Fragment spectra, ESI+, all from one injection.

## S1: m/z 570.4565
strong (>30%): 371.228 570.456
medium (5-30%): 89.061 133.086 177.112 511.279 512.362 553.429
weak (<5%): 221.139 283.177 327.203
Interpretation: C29H64NO9+; most likely C29H60O9 as [M+NH4]+. No structure assigned. Class: Organooxygen compounds. Observed at 113 s.
Candidates for C29H60O9 [M+NH4]+, with the chance of each: CCCCCCCCCCCC(C)OCCOCCOCCOCCOCCOCCOCCOCCO, p=0.23; CCCCCCCCCCCCCOCCOCCOCCOCCOCCOCCOCCOCCO, p=0.06; CCCCCCC(CCCCCC)OCCOCCOCCOCCOCCOCCOCCOCCO (in silico), p=0.03; none of these, p=0.68

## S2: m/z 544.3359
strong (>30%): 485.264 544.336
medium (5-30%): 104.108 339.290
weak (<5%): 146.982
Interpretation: C26H52NNaO7P+; most likely C26H52NO7P as [M+Na]+. No structure assigned. Class: Glycerophospholipids. Observed at 107 s.

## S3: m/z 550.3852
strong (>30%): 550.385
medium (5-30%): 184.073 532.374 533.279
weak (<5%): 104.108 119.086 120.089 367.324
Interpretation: [M+H]+ of LPC 20:1, C28H56NO7P (rule-based lipid annotation). Observed at 149 s.

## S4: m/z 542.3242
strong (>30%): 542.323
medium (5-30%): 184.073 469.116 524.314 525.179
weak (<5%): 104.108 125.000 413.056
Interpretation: lysophosphatidylcholine; LPC 20:5; C28H48NO7P; [M+H]+. Observed at 56 s.

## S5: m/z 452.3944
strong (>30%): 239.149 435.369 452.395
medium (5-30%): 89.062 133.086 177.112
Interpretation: C24H54NO6+; most likely C24H50O6 as [M+NH4]+. No structure assigned. Class: Organooxygen compounds. Observed at 147 s.
Candidates for C24H50O6 [M+NH4]+, with the chance of each: CCCCCCCCCCCCCCOCCOCCOCCOCCOCCO, p=0.43; CCCCCCCCCCCCC(C)OCCOCCOCCOCCOCCO (in silico), p=0.05; none of these, p=0.52

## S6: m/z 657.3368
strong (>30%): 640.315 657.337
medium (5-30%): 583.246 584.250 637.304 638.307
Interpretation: Unknown. Observed at 158 s.

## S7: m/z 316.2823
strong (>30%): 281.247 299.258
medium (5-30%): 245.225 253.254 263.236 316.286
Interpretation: C18H38NO3+; most likely C18H34O3 as [M+NH4]+. No structure assigned. Class: Fatty Acyls. Observed at 60 s.
Candidates for C18H34O3 [M+NH4]+, with the chance of each: 10-Oxooctadecanoic acid, CCCCCCCCC(=O)CCCCCCCCC(=O)O, p=0.19; FA 18:1+1O, CCCCCCCCC1OC1CCCCCCCC(=O)O, p=0.13; 9-Oxooctadecanoic acid, CCCCCCCCCC(=O)CCCCCCCC(=O)O, p=0.10; 8-oxo-octadecanoic acid, CCCCCCCCCCC(=O)CCCCCCC(=O)O, p=0.03; 12-Oxooctadecanoic acid, CCCCCCC(=O)CCCCCCCCCCC(=O)O, p=0.03; none of these, p=0.52

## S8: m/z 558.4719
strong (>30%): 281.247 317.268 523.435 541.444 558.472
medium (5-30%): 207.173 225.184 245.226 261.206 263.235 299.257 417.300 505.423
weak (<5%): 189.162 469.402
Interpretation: Tentative composition C32H64NO6+. Observed at 112 s.

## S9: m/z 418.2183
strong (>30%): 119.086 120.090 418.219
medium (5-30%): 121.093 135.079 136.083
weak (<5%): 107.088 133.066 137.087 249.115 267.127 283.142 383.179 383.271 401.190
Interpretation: Unknown. Observed at 42 s.

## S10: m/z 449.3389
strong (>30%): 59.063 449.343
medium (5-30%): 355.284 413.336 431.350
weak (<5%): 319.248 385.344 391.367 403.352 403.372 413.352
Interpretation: Unassigned. Observed at 132 s.

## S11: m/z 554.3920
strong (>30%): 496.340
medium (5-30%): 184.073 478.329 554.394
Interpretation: No annotation. Observed at 94 s.

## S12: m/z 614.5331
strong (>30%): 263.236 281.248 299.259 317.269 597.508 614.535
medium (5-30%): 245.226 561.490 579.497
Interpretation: C36H72NO6+; most likely C36H68O6 as [M+NH4]+. No structure assigned. Observed at 166 s.

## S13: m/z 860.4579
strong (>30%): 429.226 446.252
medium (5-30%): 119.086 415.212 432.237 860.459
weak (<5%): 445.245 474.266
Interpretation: No confident match or formula. Observed at 47 s.

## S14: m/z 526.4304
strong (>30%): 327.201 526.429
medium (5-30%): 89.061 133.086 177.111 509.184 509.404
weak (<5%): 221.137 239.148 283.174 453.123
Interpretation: C27H60NO8+; most likely C27H56O8 as [M+NH4]+. No structure assigned. Class: Organooxygen compounds. Observed at 117 s.

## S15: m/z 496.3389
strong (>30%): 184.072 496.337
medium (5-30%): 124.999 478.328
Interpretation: Ion formula C24H51NO7P+; adduct and structure open. Class: Glycerophospholipids. Observed at 79 s.

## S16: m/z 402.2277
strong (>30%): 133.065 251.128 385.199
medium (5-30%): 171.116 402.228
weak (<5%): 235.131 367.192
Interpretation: Tentative composition C23H32NO5+. Observed at 50 s.

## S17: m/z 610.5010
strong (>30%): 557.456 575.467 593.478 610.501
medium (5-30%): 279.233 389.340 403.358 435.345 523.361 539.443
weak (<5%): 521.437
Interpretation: C36H68NO6+; most likely C36H64O6 as [M+NH4]+. No structure assigned. Observed at 113 s.

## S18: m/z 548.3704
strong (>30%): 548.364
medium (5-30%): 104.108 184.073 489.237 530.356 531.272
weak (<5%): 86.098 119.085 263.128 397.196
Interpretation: Fragments are those of a lysophosphatidylcholine. Mass fits LPC 20:2, C28H54NO7P, as [M+H]+. Observed at 112 s.

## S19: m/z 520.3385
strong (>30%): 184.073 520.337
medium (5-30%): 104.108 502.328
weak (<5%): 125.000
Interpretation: Level 3: LPC 18:2 | C26H50NO7P | [M+H]+. The chain is known only by its carbons and double bonds. Observed at 69 s.

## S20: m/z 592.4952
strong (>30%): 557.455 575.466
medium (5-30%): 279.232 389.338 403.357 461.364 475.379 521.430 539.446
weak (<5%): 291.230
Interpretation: C36H66NO5+; most likely C36H62O5 as [M+NH4]+. No structure assigned. Observed at 157 s.

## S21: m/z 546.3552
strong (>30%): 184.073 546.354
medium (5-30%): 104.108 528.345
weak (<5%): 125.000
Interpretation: lysophosphatidylcholine; LPC 20:3; C28H52NO7P; [M+H]+. Observed at 89 s.

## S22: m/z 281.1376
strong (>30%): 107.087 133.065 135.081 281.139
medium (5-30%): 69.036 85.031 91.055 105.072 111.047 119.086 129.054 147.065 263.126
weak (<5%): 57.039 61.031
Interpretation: Ion formula C15H21O5+; adduct and structure open. Observed at 42 s.

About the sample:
Study design: Glioblastoma stem-like cells (GSC 8-11) were transduced with lentiviral shRNA against ACADM (two hairpins) or a scrambled control to see how lipid levels change when ACADM is knocked down. Each sample was split into four replicates for lipidomics.
Run details: run type: pooled QC
Data set: Metabolomics Workbench ST000819 - GNPS - Looking for changes in lipid levels with knock out of ACADM (shACADM) (part II)
Keywords: Metabolomics Workbench, ST000819, MS analysis
